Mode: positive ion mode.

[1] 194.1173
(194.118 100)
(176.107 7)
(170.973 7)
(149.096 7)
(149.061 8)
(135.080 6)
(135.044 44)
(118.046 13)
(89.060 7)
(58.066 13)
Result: Composition C11H16NO2+; not identified further. Observed at 53 s.
Fragment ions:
- 135.044 = C8H7O2+
- 135.080 = C9H11O+
- 149.061 = C9H9O2+
- 149.096 = C10H13O+
- 176.107 = C11H14NO+
- 194.118 = C11H16NO2+ (precursor)

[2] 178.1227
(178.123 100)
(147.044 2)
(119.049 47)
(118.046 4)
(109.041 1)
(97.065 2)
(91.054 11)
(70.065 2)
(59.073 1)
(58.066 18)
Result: Composition C11H16NO+; not identified further. Observed at 54 s.
Chance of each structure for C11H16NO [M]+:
- (3-formylphenyl)methyl-trimethylazanium, C[N+](C)(C)Cc1cccc(C=O)c1 0.30
- (2-formylphenyl)methyl-trimethylazanium, C[N+](C)(C)Cc1ccccc1C=O 0.27
- trimethyl(phenacyl)azanium, C[N+](C)(C)CC(=O)c1ccccc1 0.16
- (4-formylphenyl)methyl-trimethylazanium, C[N+](C)(C)Cc1ccc(C=O)cc1 0.04
- not listed 0.23
Fragment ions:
- 58.066 = C3H8N+
- 91.054 = C7H7+
- 119.049 = C8H7O+
- 178.123 = C11H16NO+ (precursor)

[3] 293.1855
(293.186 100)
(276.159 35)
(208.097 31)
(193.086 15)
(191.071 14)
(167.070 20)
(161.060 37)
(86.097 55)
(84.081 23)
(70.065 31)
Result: Composition C16H25N2O3+; not identified further. Observed at 53 s.
Fragment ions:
- 70.065 = C4H8N+
- 84.081 = C5H10N+
- 86.097 = C5H12N+
- 161.060 = C10H9O2+
- 167.070 = C9H11O3+
- 191.071 = C11H11O3+
- 193.086 = C11H13O3+
- 208.097 = C11H14NO3+
- 276.159 = C16H22NO3+
- 293.186 = C16H25N2O3+ (precursor)

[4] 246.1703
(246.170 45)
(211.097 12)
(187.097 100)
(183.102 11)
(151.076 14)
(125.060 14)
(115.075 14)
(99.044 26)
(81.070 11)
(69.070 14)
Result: Composition C12H24NO4+; not identified further. Observed at 71 s.
Fragment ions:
- 69.070 = C5H9+
- 81.070 = C6H9+
- 99.044 = C5H7O2+
- 115.075 = C6H11O2+
- 125.060 = C7H9O2+
- 151.076 = C9H11O2+
- 183.102 = C10H15O3+
- 187.097 = C9H15O4+
- 246.170 = C12H24NO4+ (precursor)

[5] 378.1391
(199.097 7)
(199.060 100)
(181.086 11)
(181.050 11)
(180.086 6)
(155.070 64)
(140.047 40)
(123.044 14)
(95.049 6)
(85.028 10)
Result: Glucosyringic acid, COc1cc(C(=O)O)cc(OC)c1OC1OC(CO)C(O)C(O)C1O or a close isomer (C15H20O10, [M+NH4]+). Class: Tannins. Observed at 56 s.
Chance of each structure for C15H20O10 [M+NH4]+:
- Glucosyringic acid, COc1cc(C(=O)O)cc(OC)c1OC1OC(CO)C(O)C(O)C1O 0.40
- Benzoic acid + 1O, 2MeO, O-Hex, COc1cc(C(=O)OC2OC(CO)C(O)C(O)C2O)cc(OC)c1O 0.12
- not listed 0.48
Fragment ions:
- 85.028 = C4H5O2+
- 95.049 = C6H7O+
- 123.044 = C7H7O2+
- 140.047 = C7H8O3+•
- 155.070 = C8H11O3+
- 180.086 = C6H14NO5+
- 181.050 = C9H9O4+
- 181.086 = C10H13O3+
- 199.060 = C9H11O5+
- 199.097 = C10H15O4+

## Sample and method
Source: Homo sapiens
Mass spectrometer: Q Exactive
Clinical group: healthy
Material: anal region
Method: C18 positive ESI, Q Exactive
Extract: ethanol-water (9:1)
Study: Amerindians UrbanizationGradient
